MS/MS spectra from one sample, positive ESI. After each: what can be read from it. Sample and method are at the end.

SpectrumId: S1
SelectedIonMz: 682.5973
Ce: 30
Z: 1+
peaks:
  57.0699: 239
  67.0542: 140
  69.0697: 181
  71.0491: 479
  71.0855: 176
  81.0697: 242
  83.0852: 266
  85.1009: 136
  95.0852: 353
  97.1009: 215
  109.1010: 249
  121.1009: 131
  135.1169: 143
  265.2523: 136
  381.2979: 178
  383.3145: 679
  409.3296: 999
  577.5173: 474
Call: C41H80NO6+; most likely C41H76O6 as [M+NH4]+. No structure assigned. Estimated probability 0.99. Elutes at 22.6 min.
Peak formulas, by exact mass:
577.5173 C37H69O4+
409.3296 C25H45O4+
383.3145 C23H43O4+
381.2979 C23H41O4+
265.2523 C18H33O+
135.1169 C10H15+
121.1009 C9H13+
109.1010 C8H13+
97.1009 C7H13+
95.0852 C7H11+
85.1009 C6H13+
83.0852 C6H11+
81.0697 C6H9+
71.0855 C5H11+
71.0491 C4H7O+
69.0697 C5H9+
67.0542 C5H7+
57.0699 C4H9+

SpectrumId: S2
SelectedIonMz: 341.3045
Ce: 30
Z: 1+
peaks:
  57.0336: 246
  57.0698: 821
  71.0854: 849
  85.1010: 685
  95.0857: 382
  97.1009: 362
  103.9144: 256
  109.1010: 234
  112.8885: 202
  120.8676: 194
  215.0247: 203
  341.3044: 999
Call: The ion is C21H41O3+. Likely class: Glycerolipids. Estimated probability 1.00. Elutes at 22.2 min.
Peak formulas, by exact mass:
341.3044 C21H41O3+ (precursor)
109.1010 C8H13+
97.1009 C7H13+
95.0857 C7H11+
85.1010 C6H13+
71.0854 C5H11+
57.0698 C4H9+
57.0336 C3H5O+

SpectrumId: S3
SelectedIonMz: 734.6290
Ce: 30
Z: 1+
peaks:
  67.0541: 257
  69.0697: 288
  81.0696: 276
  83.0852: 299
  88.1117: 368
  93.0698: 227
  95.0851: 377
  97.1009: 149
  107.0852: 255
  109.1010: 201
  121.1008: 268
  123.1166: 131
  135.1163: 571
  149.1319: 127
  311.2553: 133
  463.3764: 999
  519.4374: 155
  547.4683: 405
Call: The ion is C45H84NO6+. Likely class: Glycerolipids. Estimated probability 1.00. Elutes at 22.5 min.
Peak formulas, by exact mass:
463.3764 C29H51O4+
149.1319 C11H17+
135.1163 C10H15+
123.1166 C9H15+
121.1008 C9H13+
109.1010 C8H13+
107.0852 C8H11+
97.1009 C7H13+
95.0851 C7H11+
93.0698 C7H9+
83.0852 C6H11+
81.0696 C6H9+
69.0697 C5H9+
67.0541 C5H7+

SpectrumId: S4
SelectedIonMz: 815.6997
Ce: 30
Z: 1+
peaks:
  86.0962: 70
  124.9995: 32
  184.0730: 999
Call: [M+H]+ of SM 42:1;O2, C47H95N2O6P. Estimated probability 0.93. Elutes at 22.3 min.
Peak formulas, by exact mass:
184.0730 C5H15NO4P+
86.0962 C5H12N+

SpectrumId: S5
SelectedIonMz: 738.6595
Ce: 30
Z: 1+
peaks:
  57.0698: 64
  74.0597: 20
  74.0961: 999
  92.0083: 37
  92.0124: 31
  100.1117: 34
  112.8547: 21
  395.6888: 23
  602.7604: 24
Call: The ion is best explained as C45H88NO6+. Elutes at 22.6 min.
Peak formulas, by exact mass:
57.0698 C4H9+

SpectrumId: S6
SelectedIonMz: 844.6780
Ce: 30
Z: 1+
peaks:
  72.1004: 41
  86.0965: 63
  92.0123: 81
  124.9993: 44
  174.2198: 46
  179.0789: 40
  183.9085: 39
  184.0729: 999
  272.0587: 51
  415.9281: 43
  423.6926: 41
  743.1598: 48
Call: Lipid: PC 40:1 (C48H94NO8P, [M+H]+). Only the total of carbons and double bonds is known. Elutes at 22.3 min.
Peak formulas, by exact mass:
184.0729 C5H15NO4P+
124.9993 C2H6O4P+
86.0965 C5H12N+

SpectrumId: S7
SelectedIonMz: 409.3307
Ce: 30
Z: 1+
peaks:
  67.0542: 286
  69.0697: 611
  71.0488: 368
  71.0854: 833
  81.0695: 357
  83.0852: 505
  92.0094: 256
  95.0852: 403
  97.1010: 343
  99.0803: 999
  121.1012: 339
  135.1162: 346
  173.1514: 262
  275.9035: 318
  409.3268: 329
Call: The ion is C25H45O4+. Likely class: Glycerolipids. Possibly formed in the source. Estimated probability 0.98. Elutes at 22.4 min.
Peak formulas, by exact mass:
409.3268 C25H45O4+ (precursor)
135.1162 C10H15+
121.1012 C9H13+
99.0803 C6H11O+
97.1010 C7H13+
95.0852 C7H11+
83.0852 C6H11+
81.0695 C6H9+
71.0854 C5H11+
71.0488 C4H7O+
69.0697 C5H9+
67.0542 C5H7+

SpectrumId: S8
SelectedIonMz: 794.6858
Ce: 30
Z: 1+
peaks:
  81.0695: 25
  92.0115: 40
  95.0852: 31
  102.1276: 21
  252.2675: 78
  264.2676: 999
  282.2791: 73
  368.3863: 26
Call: C48H92NO7+; most likely C48H93NO8 as [M+H-H2O]+. No structure assigned. Estimated probability 0.96. Elutes at 22.3 min.
Peak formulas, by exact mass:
282.2791 C18H36NO+
264.2676 C18H34N+
252.2675 C17H34N+

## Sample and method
Sample origin: Mus musculus
MS platform: Thermo Q Exactive Orbitrap
Sample metadata: strain: 3T3-L1; genotype: Bckdha knockout; treatment: iso-FA 16:0[D7] tracer; dose: 100 uM; material: differentiated adipocytes (cultured cells); time: 96 h; cobalamin: 500 nM
Dataset: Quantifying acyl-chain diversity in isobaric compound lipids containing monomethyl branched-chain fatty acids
